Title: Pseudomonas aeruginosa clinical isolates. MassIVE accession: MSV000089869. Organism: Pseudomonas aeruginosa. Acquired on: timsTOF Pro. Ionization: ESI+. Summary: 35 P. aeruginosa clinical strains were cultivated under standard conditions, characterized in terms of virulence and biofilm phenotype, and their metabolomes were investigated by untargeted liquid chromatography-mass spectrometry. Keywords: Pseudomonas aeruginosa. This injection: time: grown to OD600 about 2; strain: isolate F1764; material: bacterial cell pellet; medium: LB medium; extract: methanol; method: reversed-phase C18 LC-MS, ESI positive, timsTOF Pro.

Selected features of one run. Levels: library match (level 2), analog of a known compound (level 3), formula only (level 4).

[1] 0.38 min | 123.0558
> 53.0391 -> 16.5 C4H5+
> 75.0256 -> 9.1
> 78.0336 -> 8.7 C5H4N+
> 80.0494 -> 100.0 C5H6N+
> 80.9858 -> 15.2
> 105.0443 -> 6.5 C6H5N2+
> 105.0681 -> 13.9
> 123.0565 -> 64.7 C6H7N2O+ (precursor)
Result: Nicotinamide, NC(=O)c1cccnc1 or a close isomer (C6H6N2O, [M+H]+). Class: Pyridines and derivatives.
Possible structures for C6H6N2O [M+H]+ (probability): Nicotinamide, NC(=O)c1cccnc1, p=48%; something else, p=52%

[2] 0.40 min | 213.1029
> 45.0313 -> 7.9
> 61.0098 -> 10.4
> 69.0688 -> 9.2
> 84.9608 -> 12.2
> 169.0768 -> 21.0 C11H9N2+
> 170.0846 -> 31.4 C11H10N2+•
> 183.0883 -> 9.2
> 185.1554 -> 7.2
> 198.0777 -> 21.9 C12H10N2O+•
> 213.1036 -> 100.0 C13H13N2O+ (precursor)
Result: Likely formula C13H12N2O ([M+H]+, ion C13H13N2O+).
Possible structures for C13H12N2O [M+H]+ (probability): Harmine, COc1ccc2c(c1)[nH]c1c(C)nccc12, p=43%; 6-Methoxyharman, COc1ccc2[nH]c3c(C)nccc3c2c1, p=8%; something else, p=49%

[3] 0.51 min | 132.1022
> 51.0228 -> 13.5 C4H3+
> 56.0482 -> 8.8
> 62.9815 -> 7.8
> 69.0695 -> 12.2 C5H9+
> 86.0960 -> 100.0 C5H12N+
> 89.0164 -> 11.6
> 90.9761 -> 7.8
> 90.9967 -> 15.4
Result: Likely formula C6H13NO2 ([M+H]+, ion C6H14NO2+). Class: Carboxylic acids and derivatives.
Possible structures for C6H13NO2 [M+H]+ (probability): Isoleucine, CCC(C)C(N)C(=O)O, p=15%; Leucine, CC(C)CC(N)C(=O)O, p=9%; Norleucine, CCCCC(N)C(=O)O, p=6%; something else, p=70%

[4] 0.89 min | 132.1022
> 69.0335 -> 12.2 C4H5O+
> 73.0644 -> 17.6 C4H9O+
> 83.9874 -> 12.9
> 86.0957 -> 100.0 C5H12N+
> 87.0263 -> 9.9
> 87.1005 -> 6.0
> 88.0132 -> 7.6
> 90.9780 -> 17.9
Result: Likely formula C6H13NO2 ([M+H]+, ion C6H14NO2+). Class: Carboxylic acids and derivatives.
Possible structures for C6H13NO2 [M+H]+ (probability): Leucine, CC(C)CC(N)C(=O)O, p=34%; Isoleucine, CCC(C)C(N)C(=O)O, p=4%; something else, p=62%

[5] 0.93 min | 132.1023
> 69.0691 -> 2.9
> 80.9933 -> 5.8
> 86.0958 -> 100.0 C5H12N+
> 88.0135 -> 15.6
> 90.9860 -> 10.2
> 94.9788 -> 5.4
> 118.9833 -> 6.3
Result: Likely formula C6H13NO2 ([M+H]+, ion C6H14NO2+). Class: Carboxylic acids and derivatives.
Possible structures for C6H13NO2 [M+H]+ (probability): Leucine, CC(C)CC(N)C(=O)O, p=33%; Isoleucine, CCC(C)C(N)C(=O)O, p=4%; something else, p=63%

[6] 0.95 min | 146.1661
> 69.0453 -> 3.8
> 70.0649 -> 5.4 C4H8N+
> 72.0804 -> 100.0 C4H10N+ (*CCCCN)
> 84.0820 -> 16.8
> 85.0869 -> 3.8
> 90.9849 -> 5.2
> 112.1114 -> 23.1
> 119.0838 -> 3.9
> 129.1386 -> 6.3 C7H17N2+
> 131.9625 -> 4.0
Result: Best structure, with high confidence: spermidine, NCCCCNCCCN (C7H19N3, [M+H]+). Class: Organonitrogen compounds.
Possible structures for C7H19N3 [M+H]+ (probability): spermidine, NCCCCNCCCN, p=92%; something else, p=8%

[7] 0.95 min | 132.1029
> 56.0487 -> 9.9 C3H6N+
> 59.0490 -> 11.1 C3H7O+
> 69.0701 -> 9.6 C5H9+
> 80.9903 -> 6.1
> 86.0962 -> 100.0 C5H12N+
> 87.0926 -> 8.7
> 88.0138 -> 21.4
> 90.9771 -> 4.0
> 90.9846 -> 9.4
> 104.0091 -> 8.9
Result: Likely formula C6H13NO2 ([M+H]+, ion C6H14NO2+). Class: Carboxylic acids and derivatives.
Possible structures for C6H13NO2 [M+H]+ (probability): Leucine, CC(C)CC(N)C(=O)O, p=32%; Isoleucine, CCC(C)C(N)C(=O)O, p=4%; something else, p=64%

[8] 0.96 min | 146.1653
> 55.0543 -> 3.0 C4H7+
> 58.0645 -> 13.2 C3H8N+
> 72.0800 -> 100.0 C4H10N+ (*CCCCN)
> 75.0913 -> 4.3 C3H11N2+
> 84.0811 -> 8.8
> 91.0537 -> 2.9
> 104.0794 -> 2.8
> 112.1128 -> 32.9
> 118.9406 -> 3.1
> 129.1396 -> 7.2 C7H17N2+
Result: spermidine, C7H19N3, [M+H]+, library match (level 2). SMILES NCCCCNCCCN. Compound class: Organic nitrogen compounds / Organonitrogen compounds.

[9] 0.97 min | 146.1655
> 72.0800 -> 100.0 C4H10N+ (*CCCCN)
> 73.0827 -> 6.8
> 84.0800 -> 27.8
> 112.1128 -> 21.0
> 113.1151 -> 2.5
> 129.1381 -> 2.1 C7H17N2+
Result: C7H19N3, seen as [M+H]+. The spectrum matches spermidine, NCCCCNCCCN (MSI level 2). Belongs to Organic nitrogen compounds / Organonitrogen compounds.

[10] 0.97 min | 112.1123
> 53.0383 -> 5.0 C4H5+
> 55.0534 -> 13.1 C4H7+
> 67.0543 -> 4.7 C5H7+
> 70.0652 -> 5.8 C4H8N+
> 84.0804 -> 63.6 C5H10N+
> 85.0828 -> 6.8
> 112.1130 -> 100.0 C7H14N+ (precursor)
Result: Composition C7H14N+; not identified further. Possibly formed in the source.

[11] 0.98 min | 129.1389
> 55.0537 -> 10.4 C4H7+
> 56.9636 -> 5.7
> 58.0650 -> 16.1 C3H8N+
> 70.0638 -> 7.0
> 72.0802 -> 86.4 C4H10N+
> 84.0806 -> 100.0 C5H10N+
> 88.9819 -> 9.9
> 112.1125 -> 99.9 C7H14N+
> 113.1161 -> 17.1
> 129.1378 -> 11.7 C7H17N2+ (precursor)
Result: Composition C7H17N2+; not identified further. Class: Organonitrogen compounds.
Possible structures for C7H16N2 [M+H]+ (probability): 3-pyrrolidin-1-ylpropan-1-amine, NCCCN1CCCC1, p=38%; something else, p=62%

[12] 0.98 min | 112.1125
> 53.0380 -> 3.2 C4H5+
> 55.0530 -> 15.2
> 58.0647 -> 1.8
> 67.0542 -> 2.4
> 70.0647 -> 3.3 C4H8N+
> 72.9359 -> 1.6
> 84.0800 -> 59.5 C5H10N+
> 85.0830 -> 3.4
> 112.1120 -> 100.0 C7H14N+ (precursor)
Result: Composition C7H14N+; not identified further. Possibly formed in the source.

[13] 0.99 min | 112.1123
> 53.0383 -> 1.2
> 55.0537 -> 14.2 C4H7+
> 56.0498 -> 1.1
> 84.0805 -> 50.0 C5H10N+
> 85.0843 -> 1.1
> 112.1124 -> 100.0 C7H14N+ (precursor)
Result: Composition C7H14N+; not identified further. Possibly formed in the source.

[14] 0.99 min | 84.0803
> 54.0337 -> 6.3 C3H4N+
> 55.0535 -> 6.0 C4H7+
> 56.0495 -> 26.7 C3H6N+
> 65.0441 -> 7.5
> 68.0494 -> 13.5 C4H6N+
> 69.0573 -> 12.5
> 84.0802 -> 100.0 C5H10N+ (precursor)
Result: Composition C5H10N+; not identified further.

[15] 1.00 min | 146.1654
> 58.0645 -> 7.5 C3H8N+
> 72.0800 -> 100.0 C4H10N+ (*CCCCN)
> 73.0832 -> 3.6
> 75.0912 -> 3.3 C3H11N2+
> 84.0802 -> 13.6
> 112.1127 -> 27.7
> 129.1389 -> 8.4 C7H17N2+
Result: Putatively spermidine (C7H19N3, [M+H]+): NCCCCNCCCN. (Organonitrogen compounds)

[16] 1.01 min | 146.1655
> 58.0649 -> 5.1 C3H8N+
> 72.0803 -> 100.0 C4H10N+ (*CCCCN)
> 73.0837 -> 4.3
> 75.0907 -> 2.9
> 84.0803 -> 13.8
> 112.1122 -> 26.0
> 129.1390 -> 9.5 C7H17N2+
> 146.1668 -> 3.1 C7H20N3+ (precursor)
Result: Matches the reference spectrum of spermidine. Formula C7H19N3, ion [M+H]+, structure NCCCCNCCCN. Belongs to Organic nitrogen compounds > Organonitrogen compounds.

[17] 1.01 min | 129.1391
> 55.0534 -> 3.4
> 58.0651 -> 13.1 C3H8N+
> 70.0649 -> 4.1 C4H8N+
> 72.0802 -> 65.5 C4H10N+
> 84.0803 -> 92.0 C5H10N+
> 85.0827 -> 4.6
> 88.9793 -> 4.9
> 112.1124 -> 100.0 C7H14N+
> 113.1148 -> 6.9
> 129.1390 -> 27.6 C7H17N2+ (precursor)
Result: Composition C7H17N2+; not identified further. Class: Organonitrogen compounds.

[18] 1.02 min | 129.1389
> 55.0536 -> 9.4 C4H7+
> 56.0485 -> 5.7 C3H6N+
> 58.0652 -> 16.9 C3H8N+
> 68.9814 -> 3.4
> 72.0801 -> 60.6 C4H10N+
> 84.0804 -> 89.8 C5H10N+
> 111.0099 -> 4.4
> 112.1125 -> 100.0 C7H14N+
> 113.1153 -> 7.6
> 129.1391 -> 17.1 C7H17N2+ (precursor)
Result: Composition C7H17N2+; not identified further. Class: Organonitrogen compounds.

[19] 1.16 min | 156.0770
> 54.0332 -> 28.1 C3H4N+
> 56.0485 -> 50.3 C3H6N+
> 66.0332 -> 21.5 C4H4N+
> 68.0494 -> 26.4 C4H6N+
> 72.0801 -> 10.7
> 81.0444 -> 66.9 C4H5N2+ (*Cc1c[nH]cn1)
> 82.0519 -> 79.3
> 83.0601 -> 100.0 C4H7N2+ (*Cc1c[nH]cn1)
> 93.0448 -> 73.7 C5H5N2+
> 110.0717 -> 58.2 C5H8N3+ histidine immonium
Result: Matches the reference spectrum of histidine. Formula C6H9N3O2, ion [M+H]+, structure NC(Cc1c[nH]cn1)C(=O)O. Class: Organic acids and derivatives > Carboxylic acids and derivatives.

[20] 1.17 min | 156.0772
> 55.0417 -> 2.2
> 56.0491 -> 11.8 C3H6N+
> 81.0441 -> 12.5 C4H5N2+ (*Cc1c[nH]cn1)
> 82.0524 -> 12.6
> 83.0599 -> 13.7 C4H7N2+ (*Cc1c[nH]cn1)
> 93.0460 -> 7.3
> 95.0609 -> 10.6 C5H7N2+
> 110.0717 -> 100.0 C5H8N3+ histidine immonium
> 111.0747 -> 3.8
Result: [M+H]+, C6H9N3O2, NC(Cc1c[nH]cn1)C(=O)O, histidine [level 2]. Belongs to Organic acids and derivatives / Carboxylic acids and derivatives.

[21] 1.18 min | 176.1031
> 68.0491 -> 2.9
> 70.0646 -> 100.0 C4H8N+
> 71.0677 -> 2.9
> 113.0712 -> 59.1 C5H9N2O+
> 114.0555 -> 10.2 C5H8NO2+
> 116.0712 -> 8.3 C5H10NO2+ (*CCCC(N)C(=O)O)
> 159.0766 -> 16.7 C6H11N2O3+
Result: Putatively Citrulline (C6H13N3O3, [M+H]+): NC(=O)NCCCC(N)C(=O)O. (Organic acids and derivatives > Carboxylic acids and derivatives)

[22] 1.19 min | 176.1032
> 70.0645 -> 100.0 C4H8N+
> 71.0672 -> 2.8
> 86.0592 -> 2.1 C4H8NO+
> 113.0711 -> 63.2 C5H9N2O+
> 114.0551 -> 9.1 C5H8NO2+
> 114.0742 -> 2.6
> 115.0875 -> 4.3 C5H11N2O+
> 116.0711 -> 9.4 C5H10NO2+ (*CCCC(N)C(=O)O)
> 159.0765 -> 20.2 C6H11N2O3+
Result: Level 2: Citrulline | C6H13N3O3 | [M+H]+ | NC(=O)NCCCC(N)C(=O)O. (Organic acids and derivatives / Carboxylic acids and derivatives)

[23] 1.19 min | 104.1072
> 45.0321 -> 4.0
> 56.0478 -> 0.9
> 58.0645 -> 18.4 C3H8N+ dimethyliminium
> 59.0722 -> 3.3
> 60.0803 -> 44.7 C3H10N+ protonated trimethylamine
> 61.0842 -> 1.2
> 69.0332 -> 1.7
> 104.1070 -> 100.0 C5H14NO+ (precursor)
Result: Best structure, with high confidence: Choline, C[N+](C)(C)CCO (C5H14NO, [M]+). Class: Organonitrogen compounds.
Possible structures for C5H14NO [M]+ (probability): Choline, C[N+](C)(C)CCO, p=93%; something else, p=7%

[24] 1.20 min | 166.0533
> 56.0491 -> 46.8 C3H6N+
> 57.0321 -> 2.5
> 74.0233 -> 100.0 C2H4NO2+
> 74.0598 -> 2.4 C3H8NO+
> 75.0260 -> 7.5
> 84.0439 -> 2.9 C4H6NO+
> 102.0556 -> 23.6 C4H8NO2+ (*CCC(N)C(=O)O)
> 149.0272 -> 12.1 C5H9O3S+
Result: Putatively Methionine sulfoxide (C5H11NO3S, [M+H]+): C[S+]([O-])CCC(N)C(=O)O. Belongs to Organic acids and derivatives > Carboxylic acids and derivatives.

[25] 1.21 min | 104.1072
> 45.0326 -> 5.4 C2H5O+
> 56.0493 -> 1.3
> 58.0645 -> 23.4 C3H8N+ dimethyliminium
> 59.0724 -> 5.3
> 60.0802 -> 42.4 C3H10N+ protonated trimethylamine
> 61.0833 -> 2.8
> 87.0428 -> 2.3
> 104.1072 -> 100.0 C5H14NO+ (precursor)
Result: Best structure, with high confidence: Choline, C[N+](C)(C)CCO (C5H14NO, [M]+). Class: Organonitrogen compounds.
Possible structures for C5H14NO [M]+ (probability): Choline, C[N+](C)(C)CCO, p=92%; something else, p=8%

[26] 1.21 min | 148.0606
> 56.0493 -> 12.0 C3H6N+
> 84.0440 -> 100.0 C4H6NO+
> 84.0804 -> 23.3
> 85.0273 -> 2.4
> 85.0472 -> 4.8
> 85.0843 -> 3.4
> 102.0552 -> 16.3 C4H8NO2+
> 130.0507 -> 3.5 C5H8NO3+
Result: C5H9NO4, seen as [M+H]+. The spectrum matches glutamic acid, NC(CCC(=O)O)C(=O)O (MSI level 2). (Carboxylic acids and derivatives)

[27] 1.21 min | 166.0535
> 56.0489 -> 45.8 C3H6N+
> 57.0210 -> 3.5
> 61.0098 -> 3.2
> 74.0231 -> 100.0 C2H4NO2+
> 74.0600 -> 5.0 C3H8NO+
> 75.0260 -> 16.2
> 84.0441 -> 7.5 C4H6NO+
> 102.0554 -> 35.1 C4H8NO2+ (*CCC(N)C(=O)O)
> 103.0598 -> 2.5
> 149.0270 -> 14.5 C5H9O3S+
Result: C5H11NO3S, seen as [M+H]+. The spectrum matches Methionine sulfoxide, C[S+]([O-])CCC(N)C(=O)O (MSI level 2). Compound class: Organic acids and derivatives / Carboxylic acids and derivatives.

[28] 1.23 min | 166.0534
> 56.0490 -> 48.5 C3H6N+
> 57.0203 -> 4.7
> 74.0229 -> 100.0 C2H4NO2+
> 74.0597 -> 6.5 C3H8NO+
> 75.0273 -> 5.6
> 84.0445 -> 6.8 C4H6NO+
> 86.0318 -> 2.4
> 102.0542 -> 27.8 C4H8NO2+ (*CCC(N)C(=O)O)
> 149.0257 -> 10.2
> 166.0537 -> 3.2 C5H12NO3S+ (precursor)
Result: Methionine sulfoxide, C5H11NO3S, [M+H]+, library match (level 2). SMILES C[S+]([O-])CCC(N)C(=O)O. Class: Organic acids and derivatives > Carboxylic acids and derivatives.

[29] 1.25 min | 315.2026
> 70.0647 -> 88.9 C4H8N+
> 84.0803 -> 39.0 C5H10N+
> 96.0792 -> 15.3
> 101.1075 -> 7.2 C5H13N2+
> 140.0685 -> 100.0 C5H8N4O+•
> 141.1021 -> 22.0 C7H13N2O+
> 147.1132 -> 13.2 C6H15N2O2+
> 169.0975 -> 8.3 C8H13N2O2+
> 187.1074 -> 24.0 C8H15N2O3+
> 244.1656 -> 29.3 C11H22N3O3+
Result: alanylprolyllysine, CC(N)C(=O)N1CCCC1C(=O)NC(CCCCN)C(=O)O or a close isomer (C14H26N4O4, [M+H]+). Class: Polypeptides.
Possible structures for C14H26N4O4 [M+H]+ (probability): alanylprolyllysine, CC(N)C(=O)N1CCCC1C(=O)NC(CCCCN)C(=O)O, p=43%; Lys-Pro-Ala, CC(NC(=O)C1CCCN1C(=O)C(N)CCCCN)C(=O)O, p=9%; something else, p=48%

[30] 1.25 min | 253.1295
> 56.0487 -> 3.9
> 70.0646 -> 7.0 C4H8N+
> 82.0523 -> 5.2
> 83.0596 -> 27.1 C4H7N2+
> 93.0449 -> 12.5 C5H5N2+
> 110.0714 -> 100.0 C5H8N3+
> 111.0741 -> 4.7
> 116.0706 -> 6.9 C5H10NO2+
> 156.0776 -> 5.0 C6H10N3O2+
> 235.1190 -> 9.1 C11H15N4O2+
Result: Composition C11H17N4O3+; not identified further. Class: Carboxylic acids and derivatives.

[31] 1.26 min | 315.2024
> 70.0644 -> 100.0 C4H8N+
> 84.0806 -> 88.6 C5H10N+
> 129.1021 -> 27.2 C6H13N2O+
> 140.0687 -> 91.6
> 141.1028 -> 15.4 C7H13N2O+
> 147.1134 -> 29.3 C6H15N2O2+
> 169.0981 -> 22.7 C8H13N2O2+
> 187.1080 -> 33.5 C8H15N2O3+
> 226.1554 -> 10.7 C11H20N3O2+
> 244.1658 -> 49.3 C11H22N3O3+
Result: Formula C14H26N4O4, ion [M+H]+. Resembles alanylprolyllysine (OC(=O)C(CCCCN)NC(=O)C1CCCN1C(=O)C(C)N) but not peak for peak; possibly an isomer. (Organic Polymers / Polypeptides)

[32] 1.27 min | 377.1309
> 70.0287 -> 22.0 C3H4NO+
> 74.0239 -> 22.3 C2H4NO2+
> 84.0440 -> 88.0 C4H6NO+
> 102.0564 -> 25.8
> 130.0505 -> 27.8 C5H8NO3+
> 133.0612 -> 100.0 C4H9N2O3+
> 140.0686 -> 22.6 C5H8N4O+•
> 199.0725 -> 30.8 C8H11N2O4+
> 217.0833 -> 55.5 C8H13N2O5+
> 244.0930 -> 22.0 C9H14N3O5+
Result: Likely formula C13H20N4O9 ([M+H]+, ion C13H21N4O9+).
Possible structures for C13H20N4O9 [M+H]+ (probability): Asp-Glu-Asn, NC(=O)CC(NC(=O)C(CCC(=O)O)NC(=O)C(N)CC(=O)O)C(=O)O, p=46%; Glu-Asp-Asn, NC(=O)CC(NC(=O)C(CC(=O)O)NC(=O)C(N)CCC(=O)O)C(=O)O, p=3%; something else, p=51%

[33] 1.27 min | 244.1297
> 70.0645 -> 100.0 C4H8N+
> 84.0438 -> 4.8 C4H6NO+
> 84.0803 -> 24.4 C5H10N+
> 129.1024 -> 7.2 C6H13N2O+
> 130.0500 -> 10.0 C5H8NO3+
> 139.0875 -> 6.1 C7H11N2O+
> 147.0770 -> 16.6 C5H11N2O3+
> 167.0817 -> 11.4 C8H11N2O2+
> 185.0931 -> 7.5 C8H13N2O3+
> 209.0918 -> 6.0 C10H13N2O3+
Result: Composition C10H18N3O4+; not identified further. Class: Carboxylic acids and derivatives. Possibly formed in the source.

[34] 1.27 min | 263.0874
> 70.0281 -> 39.0 C3H4NO+
> 74.0227 -> 21.4
> 84.0442 -> 100.0 C4H6NO+
> 88.0389 -> 45.3 C3H6NO2+
> 102.0548 -> 22.3 C4H8NO2+
> 118.0864 -> 22.0
> 130.0503 -> 62.1 C5H8NO3+
> 136.0396 -> 37.5 C7H6NO2+
> 148.0608 -> 31.3 C5H10NO4+
> 185.0561 -> 50.4 C7H9N2O4+
Result: Formula C9H14N2O7, ion [M+H]+. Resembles Asp-Glu (NC(CC(=O)O)C(=O)NC(CCC(=O)O)C(=O)O) but not peak for peak; possibly an isomer. Class: Carboxylic acids and derivatives.

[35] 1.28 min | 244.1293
> 70.0646 -> 100.0 C4H8N+
> 71.0679 -> 4.1
> 84.0802 -> 15.7 C5H10N+
> 130.0506 -> 15.2 C5H8NO3+
> 147.0769 -> 22.5 C5H11N2O3+
> 167.0831 -> 3.2
> 185.0930 -> 6.3 C8H13N2O3+
> 209.0921 -> 6.4 C10H13N2O3+
> 227.1046 -> 3.1
> 244.1306 -> 5.4 C10H18N3O4+ (precursor)
Result: Composition C10H18N3O4+; not identified further. Class: Carboxylic acids and derivatives. Possibly formed in the source.

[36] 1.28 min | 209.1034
> 81.0448 -> 21.4 C4H5N2+
> 82.0522 -> 38.2
> 83.0598 -> 34.4 C4H7N2+
> 93.0460 -> 8.7
> 110.0715 -> 100.0 C5H8N3+
> 136.0875 -> 47.1 C7H10N3+
> 166.0618 -> 15.3 C7H8N3O2+
> 181.1085 -> 27.7 C8H13N4O+
> 192.0761 -> 7.6
> 209.1040 -> 22.9 C9H13N4O2+ (precursor)
Result: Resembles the [M+H]+ spectrum of Cyclo(his-pro) (O=C1NC(Cc2cnc[nH]2)C(=O)N2CCCC12, m/z 235.1190); the precursor differs by -C2H2. Formula C9H12N4O2, [M+H]+. Reads as C2H2 fewer. Treat the relationship as a lead only.

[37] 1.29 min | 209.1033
> 81.0443 -> 14.7 C4H5N2+
> 82.0520 -> 35.0
> 83.0598 -> 22.3 C4H7N2+
> 93.0449 -> 15.5 C5H5N2+
> 110.0715 -> 100.0 C5H8N3+
> 136.0877 -> 39.1 C7H10N3+
> 166.0613 -> 15.4 C7H8N3O2+
> 181.1087 -> 40.4 C8H13N4O+
> 192.0771 -> 14.2
> 209.1038 -> 37.8 C9H13N4O2+ (precursor)
Result: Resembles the [M+H]+ spectrum of Cyclo(his-pro) (O=C1NC(Cc2cnc[nH]2)C(=O)N2CCCC12, m/z 235.1190); the precursor differs by -C2H2. Formula C9H12N4O2, [M+H]+. Suggests C2H2 fewer. The link is tentative.

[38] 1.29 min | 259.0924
> 56.0490 -> 21.6 C3H6N+
> 70.0645 -> 71.4 C4H8N+
> 83.0593 -> 35.4
> 84.0437 -> 100.0 C4H6NO+
> 84.0801 -> 23.6 C5H10N+
> 102.0545 -> 28.0 C4H8NO2+
> 110.0718 -> 92.0
> 130.0496 -> 26.3 C5H8NO3+
> 156.0784 -> 25.4
> 195.0756 -> 20.5 C9H11N2O3+
Result: Tentative composition C10H15N2O6+.
Possible structures for C10H14N2O6 [M+H]+ (probability): PyroGlu-Glu, O=C(O)CCC(NC(=O)C1CCC(=O)N1)C(=O)O, p=17%; something else, p=83%
